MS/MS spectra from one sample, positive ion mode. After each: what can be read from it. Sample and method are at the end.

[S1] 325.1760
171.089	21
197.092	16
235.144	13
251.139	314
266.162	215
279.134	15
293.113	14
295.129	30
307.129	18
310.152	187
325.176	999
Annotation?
Tentative composition C16H25N2O5+. Confidence 0.69. RT 188 s.
Peak assignments: m/z 197.092 C9H13N2O3+ | m/z 235.144 C13H19N2O2+ (loss of C3H6O3) | m/z 251.139 C13H19N2O3+ (loss of C3H6O2) | m/z 266.162 C14H22N2O3+• | m/z 279.134 C14H19N2O4+ (loss of C2H6O) | m/z 295.129 C14H19N2O5+ (loss of C2H6) | m/z 310.152 C15H22N2O5+• | m/z 325.176 C16H25N2O5+ (precursor)

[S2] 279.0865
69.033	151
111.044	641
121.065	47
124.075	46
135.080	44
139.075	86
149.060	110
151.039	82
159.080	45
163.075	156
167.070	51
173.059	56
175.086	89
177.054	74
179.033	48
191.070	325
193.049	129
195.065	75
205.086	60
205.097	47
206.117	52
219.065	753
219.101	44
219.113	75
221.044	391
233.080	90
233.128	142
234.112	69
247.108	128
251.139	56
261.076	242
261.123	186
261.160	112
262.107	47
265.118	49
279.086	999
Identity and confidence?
The ion is C14H15O6+. Confidence 0.99. RT 190 s.
Peak assignments: m/z 69.033 C4H5O+ | m/z 111.044 C6H7O2+ | m/z 121.065 C8H9O+ | m/z 135.080 C9H11O+ | m/z 139.075 C8H11O2+ | m/z 149.060 C9H9O2+ | m/z 151.039 C8H7O3+ | m/z 159.080 C11H11O+ | m/z 163.075 C10H11O2+ | m/z 167.070 C9H11O3+ | m/z 173.059 C11H9O2+ | m/z 177.054 C10H9O3+ | m/z 179.033 C9H7O4+ | m/z 191.070 C11H11O3+ (loss of C3H4O3) | m/z 193.049 C10H9O4+ (loss of C4H6O2) | m/z 195.065 C10H11O4+ (loss of C4H4O2) | m/z 205.086 C12H13O3+ (loss of C2H2O3) | m/z 219.065 C12H11O4+ (loss of C2H4O2) | m/z 221.044 C11H9O5+ (loss of C3H6O) | m/z 233.080 C13H13O4+ (loss of CH2O2) | m/z 261.076 C14H13O5+ (loss of H2O) | m/z 279.086 C14H15O6+ (precursor)

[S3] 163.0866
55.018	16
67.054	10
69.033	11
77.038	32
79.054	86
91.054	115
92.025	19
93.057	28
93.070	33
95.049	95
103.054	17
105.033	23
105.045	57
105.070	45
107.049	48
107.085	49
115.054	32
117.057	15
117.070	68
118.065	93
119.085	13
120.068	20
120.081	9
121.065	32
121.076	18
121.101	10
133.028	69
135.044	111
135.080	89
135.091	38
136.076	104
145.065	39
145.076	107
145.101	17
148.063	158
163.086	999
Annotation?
C9H11N2O+; most likely C9H10N2O as [M+H]+. No structure assigned. Confidence 0.90. RT 182 s.
Peak assignments: m/z 55.018 C3H3O+ | m/z 67.054 C5H7+ (loss of C4H4N2O) | m/z 69.033 C4H5O+ (loss of C5H6N2) | m/z 77.038 C6H5+ (loss of C3H6N2O) | m/z 79.054 C6H7+ (loss of C3H4N2O) | m/z 91.054 C7H7+ (loss of C2H4N2O) | m/z 92.025 C6H4O+• | m/z 93.070 C7H9+ (loss of C2H2N2O) | m/z 95.049 C6H7O+ (loss of C3H4N2) | m/z 103.054 C8H7+ (loss of CH4N2O) | m/z 105.033 C7H5O+ (loss of C2H6N2) | m/z 105.045 C6H5N2+ (loss of C3H6O) | m/z 105.070 C8H9+ (loss of CH2N2O) | m/z 107.049 C7H7O+ (loss of C2H4N2) | m/z 107.085 C8H11+ (loss of CN2O) | m/z 118.065 C8H8N+ (loss of CH3NO) | m/z 120.081 C8H10N+ (loss of HNCO) | m/z 121.065 C8H9O+ (loss of CH2N2) | m/z 121.076 C7H9N2+ (loss of C2H2O) | m/z 135.091 C8H11N2+ (loss of CO) | m/z 136.076 C8H10NO+ (loss of HCN) | m/z 145.076 C9H9N2+ (loss of H2O) | m/z 148.063 C8H8N2O+• | m/z 163.086 C9H11N2O+ (precursor)

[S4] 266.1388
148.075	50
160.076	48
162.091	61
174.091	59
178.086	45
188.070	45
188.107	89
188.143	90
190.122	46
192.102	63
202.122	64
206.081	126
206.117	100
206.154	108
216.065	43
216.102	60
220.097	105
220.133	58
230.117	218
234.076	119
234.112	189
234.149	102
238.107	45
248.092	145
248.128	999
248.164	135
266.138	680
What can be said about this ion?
The ion is C14H20NO4+. Confidence 1.00. RT 187 s.
Peak assignments: m/z 148.075 C9H10NO+ | m/z 160.076 C10H10NO+ | m/z 162.091 C10H12NO+ | m/z 174.091 C11H12NO+ (loss of C3H8O3) | m/z 178.086 C10H12NO2+ (loss of C4H8O2) | m/z 188.070 C11H10NO2+ (loss of C3H10O2) | m/z 188.107 C12H14NO+ (loss of C2H6O3) | m/z 188.143 C13H18N+ (loss of CH2O4) | m/z 190.122 C12H16NO+ (loss of C2H4O3) | m/z 192.102 C11H14NO2+ (loss of C3H6O2) | m/z 202.122 C13H16NO+ (loss of CH2O2 + H2O) | m/z 206.081 C11H12NO3+ (loss of C3H8O) | m/z 206.117 C12H16NO2+ (loss of C2H4O2) | m/z 216.102 C13H14NO2+ (loss of CH6O2) | m/z 220.097 C12H14NO3+ (loss of C2H6O) | m/z 220.133 C13H18NO2+ (loss of CH2O2) | m/z 230.117 C14H16NO2+ (loss of 2 H2O) | m/z 234.112 C13H16NO3+ (loss of CH4O) | m/z 238.107 C12H16NO4+ (loss of C2H4) | m/z 248.128 C14H18NO3+ (loss of H2O) | m/z 266.138 C14H20NO4+ (precursor)

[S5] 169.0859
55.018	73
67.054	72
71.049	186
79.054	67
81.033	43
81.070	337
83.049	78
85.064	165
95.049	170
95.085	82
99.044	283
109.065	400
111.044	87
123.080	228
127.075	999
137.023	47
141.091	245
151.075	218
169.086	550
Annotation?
C9H13O3+; most likely C9H12O3 as [M+H]+. No structure assigned. Confidence 0.90. RT 188 s.
Peak assignments: m/z 55.018 C3H3O+ | m/z 67.054 C5H7+ | m/z 71.049 C4H7O+ (loss of C5H6O2) | m/z 79.054 C6H7+ (loss of C3H6O3) | m/z 81.033 C5H5O+ (loss of C4H8O2) | m/z 81.070 C6H9+ (loss of C3H4O3) | m/z 83.049 C5H7O+ (loss of C4H6O2) | m/z 85.064 C5H9O+ (loss of C4H4O2) | m/z 95.049 C6H7O+ (loss of C3H6O2) | m/z 95.085 C7H11+ (loss of C2H2O3) | m/z 99.044 C5H7O2+ (loss of C4H6O) | m/z 109.065 C7H9O+ (loss of C2H4O2) | m/z 111.044 C6H7O2+ (loss of C3H6O) | m/z 123.080 C8H11O+ (loss of CH2O2) | m/z 127.075 C7H11O2+ (loss of C2H2O) | m/z 141.091 C8H13O2+ (loss of CO) | m/z 151.075 C9H11O2+ (loss of H2O) | m/z 169.086 C9H13O3+ (precursor)
Possible structures for C9H12O3 [M+H]+ (probability): 3-methyl-4,7-dioxooct-2-enal, CC(=O)CCC(=O)C(C)=CC=O, p=0.06 | 3-acetyl-4-methylhex-3-ene-2,5-dione, CC(=O)C(C)=C(C(C)=O)C(C)=O, p=0.05 | 4-acetylhept-3-ene-2,6-dione, CC(=O)C=C(CC(C)=O)C(C)=O, p=0.04 | CC(=O)C1=C(C)OC2OCCC12, p=0.04 | none of these, p=0.81

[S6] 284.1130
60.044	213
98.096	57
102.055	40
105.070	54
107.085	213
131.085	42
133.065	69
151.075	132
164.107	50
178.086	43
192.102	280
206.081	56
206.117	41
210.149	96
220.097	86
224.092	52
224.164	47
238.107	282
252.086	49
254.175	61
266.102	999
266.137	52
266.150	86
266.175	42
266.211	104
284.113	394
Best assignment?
C13H18NO6+; most likely C13H17NO6 as [M+H]+. No structure assigned. Confidence 0.88. RT 180 s.
Peak assignments: m/z 60.044 C2H6NO+ | m/z 98.096 C6H12N+ | m/z 102.055 C4H8NO2+ | m/z 105.070 C8H9+ | m/z 107.085 C8H11+ | m/z 131.085 C10H11+ | m/z 133.065 C9H9O+ | m/z 151.075 C9H11O2+ | m/z 164.107 C10H14NO+ | m/z 178.086 C10H12NO2+ | m/z 192.102 C11H14NO2+ (loss of C2H4O4) | m/z 206.081 C11H12NO3+ (loss of C2H6O3) | m/z 206.117 C12H16NO2+ (loss of CH2O4) | m/z 220.097 C12H14NO3+ (loss of CH2O2 + H2O) | m/z 224.092 C11H14NO4+ (loss of C2H4O2) | m/z 238.107 C12H16NO4+ (loss of CH2O2) | m/z 252.086 C12H14NO5+ (loss of CH4O) | m/z 266.102 C13H16NO5+ (loss of H2O) | m/z 284.113 C13H18NO6+ (precursor)

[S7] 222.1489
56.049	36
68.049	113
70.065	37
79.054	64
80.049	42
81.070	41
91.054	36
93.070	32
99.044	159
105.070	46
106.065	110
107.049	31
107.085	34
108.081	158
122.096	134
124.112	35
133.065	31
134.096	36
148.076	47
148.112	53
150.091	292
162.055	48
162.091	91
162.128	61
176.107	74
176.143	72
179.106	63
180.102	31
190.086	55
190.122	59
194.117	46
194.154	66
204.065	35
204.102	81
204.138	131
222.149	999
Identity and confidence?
The ion is C13H20NO2+. Confidence 0.99. RT 189 s.
Peak assignments: m/z 56.049 C3H6N+ | m/z 68.049 C4H6N+ | m/z 70.065 C4H8N+ | m/z 79.054 C6H7+ | m/z 80.049 C5H6N+ | m/z 81.070 C6H9+ | m/z 91.054 C7H7+ | m/z 93.070 C7H9+ | m/z 99.044 C5H7O2+ | m/z 105.070 C8H9+ | m/z 106.065 C7H8N+ | m/z 107.049 C7H7O+ | m/z 107.085 C8H11+ | m/z 108.081 C7H10N+ | m/z 122.096 C8H12N+ | m/z 124.112 C8H14N+ (loss of C5H6O2) | m/z 133.065 C9H9O+ (loss of C4H11NO) | m/z 134.096 C9H12N+ (loss of C4H8O2) | m/z 148.076 C9H10NO+ (loss of C4H10O) | m/z 148.112 C10H14N+ (loss of C3H6O2) | m/z 150.091 C9H12NO+ (loss of C4H8O) | m/z 162.091 C10H12NO+ (loss of C3H8O) | m/z 162.128 C11H16N+ (loss of C2H4O2) | m/z 176.107 C11H14NO+ (loss of C2H6O) | m/z 176.143 C12H18N+ (loss of CH2O2) | m/z 179.106 C11H15O2+ (loss of C2H5N) | m/z 180.102 C10H14NO2+ (loss of C3H6) | m/z 190.122 C12H16NO+ (loss of CH4O) | m/z 194.117 C11H16NO2+ (loss of C2H4) | m/z 194.154 C12H20NO+ (loss of CO) | m/z 204.138 C13H18NO+ (loss of H2O) | m/z 222.149 C13H20NO2+ (precursor)

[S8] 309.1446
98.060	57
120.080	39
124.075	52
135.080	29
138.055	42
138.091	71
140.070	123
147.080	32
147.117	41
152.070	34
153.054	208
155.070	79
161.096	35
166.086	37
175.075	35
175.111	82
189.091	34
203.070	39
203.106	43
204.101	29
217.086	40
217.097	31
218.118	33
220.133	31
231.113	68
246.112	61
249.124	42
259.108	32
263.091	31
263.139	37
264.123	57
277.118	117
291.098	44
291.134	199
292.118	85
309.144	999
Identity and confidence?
The ion is C15H21N2O5+. Confidence 0.95. RT 186 s.
Peak assignments: m/z 98.060 C5H8NO+ | m/z 120.080 C8H10N+ | m/z 124.075 C7H10NO+ | m/z 135.080 C9H11O+ | m/z 138.055 C7H8NO2+ | m/z 138.091 C8H12NO+ | m/z 140.070 C7H10NO2+ | m/z 147.080 C10H11O+ | m/z 147.117 C11H15+ | m/z 152.070 C8H10NO2+ | m/z 153.054 C8H9O3+ | m/z 155.070 C8H11O3+ | m/z 161.096 C11H13O+ | m/z 166.086 C9H12NO2+ | m/z 175.075 C11H11O2+ | m/z 175.111 C12H15O+ | m/z 189.091 C12H13O2+ | m/z 203.070 C12H11O3+ | m/z 203.106 C13H15O2+ | m/z 204.101 C12H14NO2+ | m/z 217.086 C13H13O3+ (loss of C2H8N2O2) | m/z 217.097 C12H13N2O2+ (loss of C3H8O3) | m/z 218.118 C13H16NO2+ (loss of C2H5NO3) | m/z 220.133 C13H18NO2+ (loss of C2H3NO3) | m/z 231.113 C13H15N2O2+ (loss of C2H6O3) | m/z 246.112 C14H16NO3+ (loss of CH5NO2) | m/z 249.124 C13H17N2O3+ (loss of C2H4O2) | m/z 259.108 C14H15N2O3+ (loss of CH6O2) | m/z 263.091 C14H15O5+ (loss of CH6N2) | m/z 263.139 C14H19N2O3+ (loss of CH2O2) | m/z 264.123 C14H18NO4+ (loss of CH3NO) | m/z 277.118 C14H17N2O4+ (loss of CH4O) | m/z 291.134 C15H19N2O4+ (loss of H2O) | m/z 292.118 C15H18NO5+ (loss of NH3) | m/z 309.144 C15H21N2O5+ (precursor)

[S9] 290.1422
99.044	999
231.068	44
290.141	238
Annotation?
The ion is C13H24NO4S+. Confidence 0.95. RT 186 s.
Peak assignments: m/z 99.044 C5H7O2+ | m/z 231.068 C10H15O4S+ (loss of C3H9N) | m/z 290.141 C13H24NO4S+ (precursor)

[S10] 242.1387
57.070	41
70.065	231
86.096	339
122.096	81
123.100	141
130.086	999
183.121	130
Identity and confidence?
The ion is C12H20NO4+. Confidence 1.00. RT 189 s.
Peak assignments: m/z 57.070 C4H9+ | m/z 70.065 C4H8N+ | m/z 86.096 C5H12N+ | m/z 122.096 C8H12N+ | m/z 130.086 C6H12NO2+

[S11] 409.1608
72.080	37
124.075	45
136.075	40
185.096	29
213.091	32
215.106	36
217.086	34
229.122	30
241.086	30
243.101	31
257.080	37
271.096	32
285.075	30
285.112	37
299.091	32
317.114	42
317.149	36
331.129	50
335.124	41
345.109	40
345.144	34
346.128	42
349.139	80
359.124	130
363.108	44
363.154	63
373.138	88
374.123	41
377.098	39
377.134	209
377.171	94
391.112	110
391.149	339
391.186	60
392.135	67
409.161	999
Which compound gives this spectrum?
C19H25N2O8+; most likely C19H24N2O8 as [M+H]+. No structure assigned. Confidence 0.82. RT 184 s.
Peak assignments: m/z 72.080 C4H10N+ | m/z 124.075 C7H10NO+ | m/z 136.075 C8H10NO+ | m/z 185.096 C13H13O+ | m/z 213.091 C14H13O2+ | m/z 215.106 C14H15O2+ | m/z 217.086 C13H13O3+ | m/z 229.122 C15H17O2+ | m/z 241.086 C15H13O3+ | m/z 243.101 C15H15O3+ | m/z 257.080 C15H13O4+ | m/z 271.096 C16H15O4+ | m/z 285.075 C16H13O5+ | m/z 285.112 C17H17O4+ | m/z 299.091 C17H15O5+ | m/z 317.149 C17H21N2O4+ (loss of C2H4O4) | m/z 331.129 C17H19N2O5+ (loss of C2H6O3) | m/z 335.124 C16H19N2O6+ (loss of C3H6O2) | m/z 345.144 C18H21N2O5+ (loss of CH2O2 + H2O) | m/z 346.128 C18H20NO6+ (loss of CH5NO2) | m/z 349.139 C17H21N2O6+ (loss of C2H4O2) | m/z 359.124 C18H19N2O6+ (loss of CH6O2) | m/z 363.154 C18H23N2O6+ (loss of CH2O2) | m/z 373.138 C19H21N2O6+ (loss of 2 H2O) | m/z 374.123 C19H20NO7+ (loss of H2O + NH3) | m/z 377.134 C18H21N2O7+ (loss of CH4O) | m/z 391.149 C19H23N2O7+ (loss of H2O) | m/z 409.161 C19H25N2O8+ (precursor)

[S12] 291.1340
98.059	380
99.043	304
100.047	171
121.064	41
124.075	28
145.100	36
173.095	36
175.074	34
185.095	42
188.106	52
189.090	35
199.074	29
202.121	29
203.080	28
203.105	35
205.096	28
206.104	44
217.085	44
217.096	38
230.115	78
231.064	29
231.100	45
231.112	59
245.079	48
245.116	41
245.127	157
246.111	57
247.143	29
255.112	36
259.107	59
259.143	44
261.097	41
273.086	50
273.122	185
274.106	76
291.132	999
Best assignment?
The ion is C15H19N2O4+. Confidence 0.99. RT 185 s.
Peak assignments: m/z 98.059 C5H8NO+ | m/z 99.043 C5H7O2+ | m/z 121.064 C8H9O+ | m/z 124.075 C7H10NO+ | m/z 145.100 C11H13+ | m/z 173.095 C12H13O+ | m/z 175.074 C11H11O2+ | m/z 185.095 C13H13O+ | m/z 188.106 C12H14NO+ | m/z 189.090 C12H13O2+ | m/z 199.074 C13H11O2+ (loss of C2H8N2O2) | m/z 202.121 C13H16NO+ (loss of C2H3NO3) | m/z 203.080 C11H11N2O2+ (loss of C4H8O2) | m/z 203.105 C13H15O2+ (loss of C2H4N2O2) | m/z 205.096 C11H13N2O2+ (loss of C4H6O2) | m/z 206.104 C11H14N2O2+• | m/z 217.085 C13H13O3+ (loss of C2H6N2O) | m/z 217.096 C12H13N2O2+ (loss of C3H6O2) | m/z 231.112 C13H15N2O2+ (loss of C2H4O2) | m/z 245.079 C14H13O4+ (loss of CH6N2) | m/z 245.127 C14H17N2O2+ (loss of CH2O2) | m/z 247.143 C14H19N2O2+ (loss of CO2) | m/z 255.112 C15H15N2O2+ (loss of 2 H2O) | m/z 259.107 C14H15N2O3+ (loss of CH4O) | m/z 291.132 C15H19N2O4+ (precursor)

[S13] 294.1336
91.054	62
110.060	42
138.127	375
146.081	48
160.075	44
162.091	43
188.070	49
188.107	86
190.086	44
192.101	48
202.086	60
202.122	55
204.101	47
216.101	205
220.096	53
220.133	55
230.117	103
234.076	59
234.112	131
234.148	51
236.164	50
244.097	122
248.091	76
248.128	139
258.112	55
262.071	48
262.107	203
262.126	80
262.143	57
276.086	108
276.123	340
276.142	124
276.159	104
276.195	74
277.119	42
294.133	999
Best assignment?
The ion is C15H20NO5+. Confidence 1.00. RT 186 s.
Peak assignments: m/z 91.054 C7H7+ | m/z 110.060 C6H8NO+ | m/z 138.127 C9H16N+ | m/z 146.081 C6H12NO3+ | m/z 160.075 C10H10NO+ | m/z 162.091 C10H12NO+ | m/z 188.070 C11H10NO2+ | m/z 188.107 C12H14NO+ | m/z 190.086 C11H12NO2+ | m/z 192.101 C11H14NO2+ | m/z 202.086 C12H12NO2+ (loss of C3H8O3) | m/z 202.122 C13H16NO+ (loss of C2H4O4) | m/z 204.101 C12H14NO2+ (loss of C3H6O3) | m/z 216.101 C13H14NO2+ (loss of C2H6O3) | m/z 220.096 C12H14NO3+ (loss of C3H6O2) | m/z 220.133 C13H18NO2+ (loss of C2H2O3) | m/z 230.117 C14H16NO2+ (loss of CH2O2 + H2O) | m/z 234.076 C12H12NO4+ (loss of C3H8O) | m/z 234.112 C13H16NO3+ (loss of C2H4O2) | m/z 244.097 C14H14NO3+ (loss of CH6O2) | m/z 248.091 C13H14NO4+ (loss of C2H6O) | m/z 248.128 C14H18NO3+ (loss of CH2O2) | m/z 258.112 C15H16NO3+ (loss of 2 H2O) | m/z 262.107 C14H16NO4+ (loss of CH4O) | m/z 276.123 C15H18NO4+ (loss of H2O) | m/z 294.133 C15H20NO5+ (precursor)

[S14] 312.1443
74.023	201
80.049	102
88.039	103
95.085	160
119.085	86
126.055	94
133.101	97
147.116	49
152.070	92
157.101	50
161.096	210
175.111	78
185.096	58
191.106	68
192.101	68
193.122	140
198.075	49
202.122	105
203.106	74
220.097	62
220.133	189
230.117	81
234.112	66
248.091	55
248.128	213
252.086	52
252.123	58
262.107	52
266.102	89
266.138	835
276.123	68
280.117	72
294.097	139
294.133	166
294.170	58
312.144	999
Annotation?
[M+H]+ of 3-Pyrrolidineacetic acid, 2-carboxy-4-[(1Z,3E,5R)-5-carboxy-1-methyl-1,3-hexadien-1-yl]-, (2S,3S,4S)- (C15H21NO6); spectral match. CC(=CC=CC(C)C(=O)O)C1CNC(C(=O)O)C1CC(=O)O. RT 186 s.
Peak assignments: m/z 74.023 C2H4NO2+ | m/z 80.049 C5H6N+ | m/z 88.039 C3H6NO2+ | m/z 95.085 C7H11+ | m/z 119.085 C9H11+ | m/z 126.055 C6H8NO2+ | m/z 133.101 C10H13+ | m/z 147.116 C11H15+ | m/z 152.070 C8H10NO2+ | m/z 157.101 C12H13+ | m/z 161.096 C11H13O+ | m/z 175.111 C12H15O+ | m/z 185.096 C13H13O+ | m/z 191.106 C12H15O2+ | m/z 192.101 C11H14NO2+ | m/z 193.122 C12H17O2+ | m/z 198.075 C9H12NO4+ | m/z 202.122 C13H16NO+ | m/z 203.106 C13H15O2+ | m/z 220.133 C13H18NO2+ (loss of C2H4O4) | m/z 230.117 C14H16NO2+ (loss of CH6O4) | m/z 248.128 C14H18NO3+ (loss of CH2O2 + H2O) | m/z 266.138 C14H20NO4+ (loss of CH2O2) | m/z 276.123 C15H18NO4+ (loss of 2 H2O) | m/z 294.133 C15H20NO5+ (loss of H2O) | m/z 312.144 C15H22NO6+ (precursor)

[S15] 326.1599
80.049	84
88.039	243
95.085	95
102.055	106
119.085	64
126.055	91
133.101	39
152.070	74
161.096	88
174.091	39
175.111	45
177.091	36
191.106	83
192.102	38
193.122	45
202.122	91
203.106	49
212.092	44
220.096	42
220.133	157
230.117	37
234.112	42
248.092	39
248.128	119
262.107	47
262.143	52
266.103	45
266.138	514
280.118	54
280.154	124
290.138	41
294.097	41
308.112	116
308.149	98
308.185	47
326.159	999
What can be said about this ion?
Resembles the [M+H]+ spectrum of 3-Pyrrolidineacetic acid, 2-carboxy-4-[(1Z,3E,5R)-5-carboxy-1-methyl-1,3-hexadien-1-yl]-, (2S,3S,4S)- (CC(=CC=CC(C)C(=O)O)C1CNC(C(=O)O)C1CC(=O)O, m/z 312.1442); the precursor differs by +CH2. Likely C16H23NO6, observed as [M+H]+. The scaffold is a hypothesis. RT 183 s.
Peak assignments: m/z 80.049 C5H6N+ | m/z 88.039 C3H6NO2+ | m/z 95.085 C7H11+ | m/z 102.055 C4H8NO2+ | m/z 119.085 C9H11+ | m/z 126.055 C6H8NO2+ | m/z 133.101 C10H13+ | m/z 152.070 C8H10NO2+ | m/z 161.096 C11H13O+ | m/z 174.091 C11H12NO+ | m/z 175.111 C12H15O+ | m/z 177.091 C11H13O2+ | m/z 191.106 C12H15O2+ | m/z 192.102 C11H14NO2+ | m/z 193.122 C12H17O2+ | m/z 202.122 C13H16NO+ | m/z 203.106 C13H15O2+ | m/z 212.092 C10H14NO4+ | m/z 220.133 C13H18NO2+ | m/z 230.117 C14H16NO2+ (loss of C2H8O4) | m/z 248.128 C14H18NO3+ (loss of C2H6O3) | m/z 262.143 C15H20NO3+ (loss of CH2O2 + H2O) | m/z 266.138 C14H20NO4+ (loss of C2H4O2) | m/z 280.154 C15H22NO4+ (loss of CH2O2) | m/z 290.138 C16H20NO4+ (loss of 2 H2O) | m/z 308.149 C16H22NO5+ (loss of H2O) | m/z 326.159 C16H24NO6+ (precursor)

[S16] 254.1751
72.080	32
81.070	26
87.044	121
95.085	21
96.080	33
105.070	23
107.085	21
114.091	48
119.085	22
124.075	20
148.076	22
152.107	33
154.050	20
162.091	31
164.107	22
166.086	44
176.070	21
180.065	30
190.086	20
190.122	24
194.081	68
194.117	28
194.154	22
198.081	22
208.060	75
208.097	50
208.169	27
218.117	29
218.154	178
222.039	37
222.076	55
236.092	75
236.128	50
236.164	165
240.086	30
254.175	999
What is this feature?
The ion is C14H24NO3+. Confidence 0.99. RT 187 s.
Peak assignments: m/z 72.080 C4H10N+ | m/z 81.070 C6H9+ | m/z 87.044 C4H7O2+ | m/z 95.085 C7H11+ | m/z 96.080 C6H10N+ | m/z 105.070 C8H9+ | m/z 107.085 C8H11+ | m/z 114.091 C6H12NO+ | m/z 119.085 C9H11+ | m/z 124.075 C7H10NO+ | m/z 152.107 C9H14NO+ | m/z 154.050 C7H8NO3+ | m/z 164.107 C10H14NO+ (loss of C4H10O2) | m/z 166.086 C9H12NO2+ (loss of C5H12O) | m/z 190.122 C12H16NO+ (loss of C2H8O2) | m/z 194.117 C11H16NO2+ (loss of C3H8O) | m/z 194.154 C12H20NO+ (loss of C2H4O2) | m/z 208.169 C13H22NO+ (loss of CH2O2) | m/z 218.154 C14H20NO+ (loss of 2 H2O) | m/z 236.164 C14H22NO2+ (loss of H2O) | m/z 254.175 C14H24NO3+ (precursor)

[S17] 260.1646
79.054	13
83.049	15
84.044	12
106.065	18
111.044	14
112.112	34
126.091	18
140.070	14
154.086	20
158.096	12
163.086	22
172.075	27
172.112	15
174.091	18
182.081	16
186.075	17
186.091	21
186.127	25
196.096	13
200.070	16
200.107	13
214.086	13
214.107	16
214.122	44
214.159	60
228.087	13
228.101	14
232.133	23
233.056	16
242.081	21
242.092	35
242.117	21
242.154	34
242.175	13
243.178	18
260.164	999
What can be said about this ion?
The ion is C16H22NO2+. Confidence 0.98. RT 180 s.
Peak assignments: m/z 79.054 C6H7+ | m/z 83.049 C5H7O+ | m/z 84.044 C4H6NO+ | m/z 106.065 C7H8N+ | m/z 111.044 C6H7O2+ | m/z 112.112 C7H14N+ | m/z 126.091 C7H12NO+ | m/z 140.070 C7H10NO2+ | m/z 154.086 C8H12NO2+ | m/z 158.096 C11H12N+ | m/z 172.075 C11H10NO+ (loss of C5H12O) | m/z 172.112 C12H14N+ (loss of C4H8O2) | m/z 174.091 C11H12NO+ (loss of C5H10O) | m/z 186.091 C12H12NO+ (loss of C4H10O) | m/z 186.127 C13H16N+ (loss of C3H6O2) | m/z 200.107 C13H14NO+ (loss of C3H8O) | m/z 214.122 C14H16NO+ (loss of C2H6O) | m/z 214.159 C15H20N+ (loss of CH2O2) | m/z 232.133 C14H18NO2+ (loss of C2H4) | m/z 242.154 C16H20NO+ (loss of H2O) | m/z 260.164 C16H22NO2+ (precursor)

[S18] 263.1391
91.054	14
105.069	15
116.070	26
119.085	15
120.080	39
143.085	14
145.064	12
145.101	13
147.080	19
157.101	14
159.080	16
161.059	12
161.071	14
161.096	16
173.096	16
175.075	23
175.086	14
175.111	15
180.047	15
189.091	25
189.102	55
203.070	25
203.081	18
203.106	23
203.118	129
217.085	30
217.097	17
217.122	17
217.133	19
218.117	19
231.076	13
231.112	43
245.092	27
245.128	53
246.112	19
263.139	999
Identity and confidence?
The ion is C14H19N2O3+. Confidence 1.00. RT 184 s.
Peak assignments: m/z 91.054 C7H7+ | m/z 105.069 C8H9+ | m/z 116.070 C5H10NO2+ | m/z 119.085 C9H11+ | m/z 120.080 C8H10N+ | m/z 143.085 C11H11+ | m/z 145.064 C10H9O+ | m/z 145.101 C11H13+ | m/z 147.080 C10H11O+ | m/z 157.101 C12H13+ | m/z 159.080 C11H11O+ | m/z 161.059 C10H9O2+ | m/z 161.071 C9H9N2O+ | m/z 161.096 C11H13O+ | m/z 173.096 C12H13O+ (loss of C2H6N2O2) | m/z 175.075 C11H11O2+ (loss of C3H8N2O) | m/z 175.086 C10H11N2O+ (loss of C4H8O2) | m/z 175.111 C12H15O+ (loss of C2H4N2O2) | m/z 189.091 C12H13O2+ (loss of C2H6N2O) | m/z 189.102 C11H13N2O+ (loss of C3H6O2) | m/z 203.070 C12H11O3+ (loss of C2H8N2) | m/z 203.081 C11H11N2O2+ (loss of C3H8O) | m/z 203.106 C13H15O2+ (loss of CH4N2O) | m/z 203.118 C12H15N2O+ (loss of C2H4O2) | m/z 217.085 C13H13O3+ (loss of CH6N2) | m/z 217.097 C12H13N2O2+ (loss of C2H6O) | m/z 217.133 C13H17N2O+ (loss of CH2O2) | m/z 218.117 C13H16NO2+ (loss of CH3NO) | m/z 231.112 C13H15N2O2+ (loss of CH4O) | m/z 245.128 C14H17N2O2+ (loss of H2O) | m/z 246.112 C14H16NO3+ (loss of NH3) | m/z 263.139 C14H19N2O3+ (precursor)

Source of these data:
Mass spectrometer: Orbitrap Fusion Lumos
Study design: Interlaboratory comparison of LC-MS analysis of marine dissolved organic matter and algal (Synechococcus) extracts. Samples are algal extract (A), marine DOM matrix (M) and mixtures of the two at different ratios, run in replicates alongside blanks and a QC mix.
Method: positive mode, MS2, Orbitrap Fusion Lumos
Material: marine dissolved organic matter
Title: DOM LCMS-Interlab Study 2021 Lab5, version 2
